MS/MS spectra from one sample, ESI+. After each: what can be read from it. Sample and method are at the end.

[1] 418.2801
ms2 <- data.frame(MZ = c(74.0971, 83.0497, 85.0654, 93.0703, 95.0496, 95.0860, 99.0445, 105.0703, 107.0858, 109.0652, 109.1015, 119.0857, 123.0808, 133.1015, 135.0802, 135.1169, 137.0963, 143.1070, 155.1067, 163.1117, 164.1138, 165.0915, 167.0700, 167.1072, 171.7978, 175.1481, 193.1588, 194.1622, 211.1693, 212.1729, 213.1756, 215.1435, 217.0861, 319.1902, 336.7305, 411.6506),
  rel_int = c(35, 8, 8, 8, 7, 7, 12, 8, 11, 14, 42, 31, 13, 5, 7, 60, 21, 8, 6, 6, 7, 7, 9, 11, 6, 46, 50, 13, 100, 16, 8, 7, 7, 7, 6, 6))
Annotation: Composition C21H40NO7+; not identified further. Estimated probability 0.94. It comes off at 3.0 min.
Fragment ions: 83.0497 = C5H7O+; 85.0654 = C5H9O+; 93.0703 = C7H9+; 95.0496 = C6H7O+; 95.0860 = C7H11+; 99.0445 = C5H7O2+; 105.0703 = C8H9+; 107.0858 = C8H11+; 109.0652 = C7H9O+; 109.1015 = C8H13+; 119.0857 = C9H11+; 123.0808 = C8H11O+; 133.1015 = C10H13+; 135.0802 = C9H11O+; 135.1169 = C10H15+; 137.0963 = C9H13O+; 143.1070 = C8H15O2+; 155.1067 = C9H15O2+; 163.1117 = C11H15O+; 165.0915 = C10H13O2+; 167.0700 = C9H11O3+; 167.1072 = C10H15O2+; 175.1481 = C13H19+; 193.1588 = C13H21O+; 211.1693 = C13H23O2+; 215.1435 = C15H19O+; 217.0861 = C13H13O3+; 319.1902 = C19H27O4+

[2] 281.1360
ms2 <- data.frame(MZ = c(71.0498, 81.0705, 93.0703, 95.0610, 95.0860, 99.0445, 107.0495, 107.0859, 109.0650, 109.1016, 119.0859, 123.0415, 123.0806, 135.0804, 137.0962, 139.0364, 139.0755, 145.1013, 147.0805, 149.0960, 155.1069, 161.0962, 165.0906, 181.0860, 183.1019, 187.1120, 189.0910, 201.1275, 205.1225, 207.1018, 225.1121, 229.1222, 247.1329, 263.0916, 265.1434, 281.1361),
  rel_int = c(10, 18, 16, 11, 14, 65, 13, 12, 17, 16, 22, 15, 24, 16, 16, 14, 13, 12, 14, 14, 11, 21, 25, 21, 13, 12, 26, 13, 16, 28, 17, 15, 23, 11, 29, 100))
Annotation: Composition C13H22NaO5+; not identified further. Another ion of the same compound would help confirm this. Estimated probability 0.97. It comes off at 2.7 min.
Fragment ions: 71.0498 = C4H7O+; 81.0705 = C6H9+; 93.0703 = C7H9+; 95.0860 = C7H11+; 99.0445 = C5H7O2+; 107.0495 = C7H7O+; 107.0859 = C8H11+; 109.0650 = C7H9O+; 109.1016 = C8H13+; 119.0859 = C9H11+; 123.0415 = C5H8NaO2+; 123.0806 = C8H11O+; 135.0804 = C9H11O+; 137.0962 = C9H13O+; 139.0364 = C5H8NaO3+; 139.0755 = C8H11O2+; 145.1013 = C11H13+; 147.0805 = C10H11O+; 149.0960 = C10H13O+; 155.1069 = C9H15O2+; 161.0962 = C11H13O+; 165.0906 = C10H13O2+; 181.0860 = C10H13O3+; 183.1019 = C10H15O3+; 187.1120 = C13H15O+; 189.0910 = C12H13O2+; 205.1225 = C13H17O2+; 207.1018 = C12H15O3+; 225.1121 = C12H17O4+; 281.1361 = C13H22NaO5+ precursor

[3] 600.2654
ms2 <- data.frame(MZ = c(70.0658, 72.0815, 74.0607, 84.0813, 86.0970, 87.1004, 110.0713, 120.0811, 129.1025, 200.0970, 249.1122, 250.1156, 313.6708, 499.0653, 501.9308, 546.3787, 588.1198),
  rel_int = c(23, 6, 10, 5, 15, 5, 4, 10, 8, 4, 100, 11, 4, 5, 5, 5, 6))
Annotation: Composition C28H42NO13+; not identified further. Class: Lignan glycosides. Estimated probability 0.99. It comes off at 2.8 min.
Fragment ions: 249.1122 = C14H17O4+

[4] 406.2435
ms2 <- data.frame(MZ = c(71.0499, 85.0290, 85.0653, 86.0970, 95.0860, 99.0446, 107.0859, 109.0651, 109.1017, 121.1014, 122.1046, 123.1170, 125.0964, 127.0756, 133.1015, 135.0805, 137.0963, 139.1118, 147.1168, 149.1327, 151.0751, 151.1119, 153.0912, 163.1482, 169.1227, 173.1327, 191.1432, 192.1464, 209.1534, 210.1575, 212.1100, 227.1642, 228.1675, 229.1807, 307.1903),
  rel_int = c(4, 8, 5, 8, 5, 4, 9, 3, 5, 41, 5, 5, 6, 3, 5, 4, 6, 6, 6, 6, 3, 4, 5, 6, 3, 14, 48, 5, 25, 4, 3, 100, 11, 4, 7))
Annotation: Likely formula C19H32O8 ([M+NH4]+, ion C19H36NO8+). Estimated probability 0.96. It comes off at 2.7 min.
Fragment ions: 85.0290 = C4H5O2+; 85.0653 = C5H9O+; 95.0860 = C7H11+; 107.0859 = C8H11+; 109.1017 = C8H13+; 121.1014 = C9H13+; 123.1170 = C9H15+; 125.0964 = C8H13O+; 133.1015 = C10H13+; 135.0805 = C9H11O+; 137.0963 = C9H13O+; 139.1118 = C9H15O+; 147.1168 = C11H15+; 149.1327 = C11H17+; 151.1119 = C10H15O+; 153.0912 = C9H13O2+; 163.1482 = C12H19+; 173.1327 = C13H17+; 191.1432 = C13H19O+; 209.1534 = C13H21O2+; 227.1642 = C13H23O3+; 307.1903 = C18H27O4+

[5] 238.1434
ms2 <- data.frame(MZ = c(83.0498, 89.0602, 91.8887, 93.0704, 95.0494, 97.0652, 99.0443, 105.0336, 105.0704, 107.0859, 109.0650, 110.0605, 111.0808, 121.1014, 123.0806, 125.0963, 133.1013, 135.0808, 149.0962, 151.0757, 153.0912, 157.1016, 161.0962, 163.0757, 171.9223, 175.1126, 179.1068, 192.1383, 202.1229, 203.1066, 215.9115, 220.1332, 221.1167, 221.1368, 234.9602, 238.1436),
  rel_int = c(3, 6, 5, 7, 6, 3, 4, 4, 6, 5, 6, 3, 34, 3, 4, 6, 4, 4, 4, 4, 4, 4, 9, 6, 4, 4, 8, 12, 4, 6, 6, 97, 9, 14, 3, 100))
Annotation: Composition C13H20NO3+; not identified further. Estimated probability 0.99. It comes off at 2.6 min.
Fragment ions: 93.0704 = C7H9+; 95.0494 = C6H7O+; 99.0443 = C5H7O2+; 105.0336 = C7H5O+; 105.0704 = C8H9+; 107.0859 = C8H11+; 109.0650 = C7H9O+; 111.0808 = C7H11O+; 125.0963 = C8H13O+; 133.1013 = C10H13+; 135.0808 = C9H11O+; 153.0912 = C9H13O2+; 161.0962 = C11H13O+; 163.0757 = C10H11O2+; 179.1068 = C11H15O2+; 192.1383 = C12H18NO+; 202.1229 = C13H16NO+; 203.1066 = C13H15O2+; 220.1332 = C13H18NO2+; 238.1436 = C13H20NO3+ precursor

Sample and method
Sample origin: Homo sapiens
Instrument: Q Exactive
Study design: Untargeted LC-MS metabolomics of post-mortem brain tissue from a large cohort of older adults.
Material: brain tissue
Data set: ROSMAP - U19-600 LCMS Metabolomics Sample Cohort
